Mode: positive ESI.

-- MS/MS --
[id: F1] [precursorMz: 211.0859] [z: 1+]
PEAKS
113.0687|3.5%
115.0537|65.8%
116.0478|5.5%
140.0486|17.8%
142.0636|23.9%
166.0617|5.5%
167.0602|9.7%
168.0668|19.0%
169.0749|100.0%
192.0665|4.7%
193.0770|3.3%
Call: C13H11N2O+; most likely C13H10N2O as [M+H]+. No structure assigned. (p = 0.88). tR 13.5 min.
Peak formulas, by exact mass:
  169.0749: C11H9N2+
  167.0602: C11H7N2+
  142.0636: C10H8N+
  140.0486: C10H6N+
  116.0478: C8H6N+
  115.0537: C9H7+

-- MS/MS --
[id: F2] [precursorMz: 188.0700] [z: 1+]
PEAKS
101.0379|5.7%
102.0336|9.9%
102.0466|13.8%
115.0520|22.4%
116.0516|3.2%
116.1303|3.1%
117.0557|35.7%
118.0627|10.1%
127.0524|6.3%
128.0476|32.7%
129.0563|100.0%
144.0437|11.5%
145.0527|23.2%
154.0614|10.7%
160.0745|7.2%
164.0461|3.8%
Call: Ion formula C11H10NO2+; adduct and structure open. Class: Quinolines and derivatives. (p = 1.00). tR 10.4 min.
Peak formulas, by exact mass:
  160.0745: C10H10NO+
  144.0437: C9H6NO+
  128.0476: C9H6N+
  127.0524: C10H7+
  102.0336: C7H4N+
  101.0379: C8H5+

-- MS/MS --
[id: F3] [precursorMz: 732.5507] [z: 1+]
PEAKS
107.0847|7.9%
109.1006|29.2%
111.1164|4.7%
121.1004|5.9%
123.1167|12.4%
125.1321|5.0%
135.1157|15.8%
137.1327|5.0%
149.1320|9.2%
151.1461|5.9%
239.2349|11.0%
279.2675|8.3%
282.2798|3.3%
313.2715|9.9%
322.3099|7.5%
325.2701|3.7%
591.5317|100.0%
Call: [M+H]+ of PE 35:1, C40H78NO8P (rule-based lipid annotation). Only the total of carbons and double bonds is known. tR 15.6 min.
Peak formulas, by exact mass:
  591.5317: C38H71O4+
  322.3099: C21H40NO+
  313.2715: C19H37O3+
  279.2675: C19H35O+
  239.2349: C16H31O+
  149.1320: C11H17+
  137.1327: C10H17+
  135.1157: C10H15+
  125.1321: C9H17+
  123.1167: C9H15+
  121.1004: C9H13+
  111.1164: C8H15+
  109.1006: C8H13+
  107.0847: C8H11+

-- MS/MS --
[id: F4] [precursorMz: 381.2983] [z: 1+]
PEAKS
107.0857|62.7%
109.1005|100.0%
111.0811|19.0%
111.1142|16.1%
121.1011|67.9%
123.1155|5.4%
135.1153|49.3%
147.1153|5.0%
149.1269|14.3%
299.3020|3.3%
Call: Ion formula C23H41O4+; adduct and structure open. (p = 1.00). tR 20.5 min.
Peak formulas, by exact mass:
  147.1153: C11H15+
  135.1153: C10H15+
  123.1155: C9H15+
  121.1011: C9H13+
  111.0811: C7H11O+
  109.1005: C8H13+
  107.0857: C8H11+

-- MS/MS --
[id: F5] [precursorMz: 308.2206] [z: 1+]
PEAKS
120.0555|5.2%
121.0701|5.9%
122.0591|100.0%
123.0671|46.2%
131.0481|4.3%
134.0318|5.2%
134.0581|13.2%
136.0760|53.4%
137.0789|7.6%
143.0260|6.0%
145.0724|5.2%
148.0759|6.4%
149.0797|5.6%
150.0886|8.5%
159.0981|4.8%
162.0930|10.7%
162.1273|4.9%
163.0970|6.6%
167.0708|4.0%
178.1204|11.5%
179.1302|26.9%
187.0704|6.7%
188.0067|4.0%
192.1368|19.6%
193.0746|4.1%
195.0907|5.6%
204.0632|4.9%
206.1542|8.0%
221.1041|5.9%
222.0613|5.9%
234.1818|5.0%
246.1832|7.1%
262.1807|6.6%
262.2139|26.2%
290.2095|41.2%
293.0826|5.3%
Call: Ion formula C18H30NO3+; adduct and structure open. Class: Pyridines and derivatives. (p = 1.00). tR 10.0 min.
Peak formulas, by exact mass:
  290.2095: C18H28NO2+
  262.2139: C17H28NO+
  262.1807: C16H24NO2+
  246.1832: C16H24NO+
  206.1542: C13H20NO+
  192.1368: C12H18NO+
  178.1204: C11H16NO+
  162.1273: C11H16N+
  148.0759: C9H10NO+
  136.0760: C8H10NO+
  131.0481: C9H7O+
  122.0591: C7H8NO+

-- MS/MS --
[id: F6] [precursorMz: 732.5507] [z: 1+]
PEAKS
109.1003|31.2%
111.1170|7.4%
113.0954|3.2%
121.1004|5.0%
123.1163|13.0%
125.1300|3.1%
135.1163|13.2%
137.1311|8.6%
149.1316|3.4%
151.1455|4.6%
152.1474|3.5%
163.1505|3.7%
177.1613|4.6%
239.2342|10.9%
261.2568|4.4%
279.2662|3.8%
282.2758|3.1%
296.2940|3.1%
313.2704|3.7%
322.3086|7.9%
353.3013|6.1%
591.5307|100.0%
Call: Level 3: PE 35:1 | C40H78NO8P | [M+H]+. Sum composition; the individual chains are not resolved. tR 16.1 min.
Peak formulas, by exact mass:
  591.5307: C38H71O4+
  353.3013: C22H41O3+
  322.3086: C21H40NO+
  261.2568: C19H33+
  239.2342: C16H31O+
  137.1311: C10H17+
  135.1163: C10H15+
  123.1163: C9H15+
  121.1004: C9H13+
  111.1170: C8H15+
  109.1003: C8H13+

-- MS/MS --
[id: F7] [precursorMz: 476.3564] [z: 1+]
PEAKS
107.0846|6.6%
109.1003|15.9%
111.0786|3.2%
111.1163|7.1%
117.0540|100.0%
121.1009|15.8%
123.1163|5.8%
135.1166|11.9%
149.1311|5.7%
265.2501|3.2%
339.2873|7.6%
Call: C25H50NO7+; most likely C25H46O7 as [M+NH4]+. No structure assigned. (p = 1.00). tR 20.5 min.
Peak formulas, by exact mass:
  339.2873: C21H39O3+
  149.1311: C11H17+
  135.1166: C10H15+
  123.1163: C9H15+
  121.1009: C9H13+
  117.0540: C5H9O3+
  111.1163: C8H15+
  109.1003: C8H13+
  107.0846: C8H11+

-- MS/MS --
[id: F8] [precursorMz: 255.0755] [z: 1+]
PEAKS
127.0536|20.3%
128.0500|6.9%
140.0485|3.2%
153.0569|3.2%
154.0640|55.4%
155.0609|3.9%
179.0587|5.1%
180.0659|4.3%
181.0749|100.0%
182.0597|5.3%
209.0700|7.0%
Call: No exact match. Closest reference: methyl 1-oxo-4-(1H-pyrrol-2-yl)-2H-isoquinoline-3-carboxylate, COC(=O)c1[nH]c(=O)c2ccccc2c1-c1ccc[nH]1 ([M+H]+ 269.0921), shifted by -14.0157 (-CH2). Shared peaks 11, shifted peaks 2. That gives C14H10N2O3 ([M+H]+). Reads as one CH2 fewer (demethylated form or lower homolog). The scaffold is a hypothesis. tR 11.1 min.
Peak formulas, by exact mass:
  209.0700: C13H9N2O+
  181.0749: C12H9N2+
  179.0587: C12H7N2+
  155.0609: C10H7N2+
  154.0640: C11H8N+
  140.0485: C10H6N+
  128.0500: C9H6N+
  127.0536: C10H7+

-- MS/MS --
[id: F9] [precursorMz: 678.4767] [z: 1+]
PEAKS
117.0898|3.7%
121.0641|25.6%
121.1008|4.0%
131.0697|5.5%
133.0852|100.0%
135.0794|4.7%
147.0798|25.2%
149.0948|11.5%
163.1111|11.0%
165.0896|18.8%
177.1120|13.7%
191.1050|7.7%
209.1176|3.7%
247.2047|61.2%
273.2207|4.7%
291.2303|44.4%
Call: C35H68NO11+ fits the precursor and fragments; [M+NH4]+ of C35H64O11. Structure not assigned. tR 17.6 min.
Peak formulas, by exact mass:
  291.2303: C19H31O2+
  273.2207: C19H29O+
  247.2047: C17H27O+
  191.1050: C12H15O2+
  177.1120: C8H17O4+
  165.0896: C10H13O2+
  163.1111: C11H15O+
  149.0948: C10H13O+
  147.0798: C10H11O+
  135.0794: C9H11O+
  133.0852: C6H13O3+
  131.0697: C6H11O3+
  121.0641: C8H9O+

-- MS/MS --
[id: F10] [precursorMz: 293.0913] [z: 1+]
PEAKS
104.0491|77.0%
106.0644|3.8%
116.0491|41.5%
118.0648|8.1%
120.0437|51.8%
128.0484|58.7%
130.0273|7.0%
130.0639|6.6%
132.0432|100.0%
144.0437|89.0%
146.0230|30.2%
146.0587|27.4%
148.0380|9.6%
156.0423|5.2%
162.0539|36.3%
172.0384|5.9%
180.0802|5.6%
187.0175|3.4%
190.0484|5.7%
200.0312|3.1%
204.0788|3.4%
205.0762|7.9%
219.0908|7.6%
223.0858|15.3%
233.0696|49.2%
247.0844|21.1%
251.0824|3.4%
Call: C17H13N2O3+; most likely C17H12N2O3 as [M+H]+. No structure assigned. (p = 0.94). tR 9.8 min.
Ranked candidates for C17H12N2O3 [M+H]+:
  O=C1CC2(O)c3ccccc3N3C(=O)c4ccccc4N1C32, p=30%
  O=C1C2ON=C(c3ccccc3)C2C(=O)N1c1ccccc1, p=4%
  other, p=66%
Peak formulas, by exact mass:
  247.0844: C16H11N2O+
  233.0696: C15H9N2O+
  223.0858: C14H11N2O+
  219.0908: C15H11N2+
  205.0762: C14H9N2+
  190.0484: C10H8NO3+
  180.0802: C13H10N+
  172.0384: C10H6NO2+
  162.0539: C9H8NO2+
  148.0380: C8H6NO2+
  146.0587: C9H8NO+
  144.0437: C9H6NO+
  132.0432: C8H6NO+
  130.0639: C9H8N+
  128.0484: C9H6N+
  120.0437: C7H6NO+
  118.0648: C8H8N+
  116.0491: C8H6N+
  104.0491: C7H6N+

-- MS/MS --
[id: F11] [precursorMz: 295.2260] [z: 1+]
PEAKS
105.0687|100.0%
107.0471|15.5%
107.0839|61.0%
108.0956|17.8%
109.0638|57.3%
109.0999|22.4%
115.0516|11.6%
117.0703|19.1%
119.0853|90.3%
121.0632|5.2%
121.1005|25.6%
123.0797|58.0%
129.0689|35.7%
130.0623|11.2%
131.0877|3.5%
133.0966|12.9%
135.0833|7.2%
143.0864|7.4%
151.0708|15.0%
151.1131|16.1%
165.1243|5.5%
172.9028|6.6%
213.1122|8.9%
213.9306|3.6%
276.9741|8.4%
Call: C18H31O3+; most likely C18H30O3 as [M+H]+. No structure assigned. (p = 0.96). tR 17.0 min.
Peak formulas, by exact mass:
  143.0864: C11H11+
  129.0689: C10H9+
  123.0797: C8H11O+
  121.1005: C9H13+
  121.0632: C8H9O+
  119.0853: C9H11+
  117.0703: C9H9+
  109.0999: C8H13+
  109.0638: C7H9O+
  107.0839: C8H11+
  105.0687: C8H9+

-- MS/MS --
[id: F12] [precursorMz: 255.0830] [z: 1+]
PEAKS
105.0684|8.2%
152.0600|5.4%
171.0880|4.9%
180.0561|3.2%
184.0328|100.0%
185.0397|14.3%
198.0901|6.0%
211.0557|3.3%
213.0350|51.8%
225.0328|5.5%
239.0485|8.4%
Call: C16H15OS+; most likely C16H14OS as [M+H]+. No structure assigned. Class: Benzothiophenes. (p = 0.96). tR 18.6 min.
Ranked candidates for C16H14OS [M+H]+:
  2-Isopropylthioxanthone, CC(C)c1ccc2sc3ccccc3c(=O)c2c1, p=38%
  other, p=62%
Peak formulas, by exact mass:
  213.0350: C13H9OS+
  185.0397: C12H9S+
  105.0684: C8H9+

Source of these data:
Species named by the depositors: Environmental
Mass spectrometer: Agilent 6545 LC/Q-TOF
This injection: medium: GAM medium; treatment: Chenodiol
Data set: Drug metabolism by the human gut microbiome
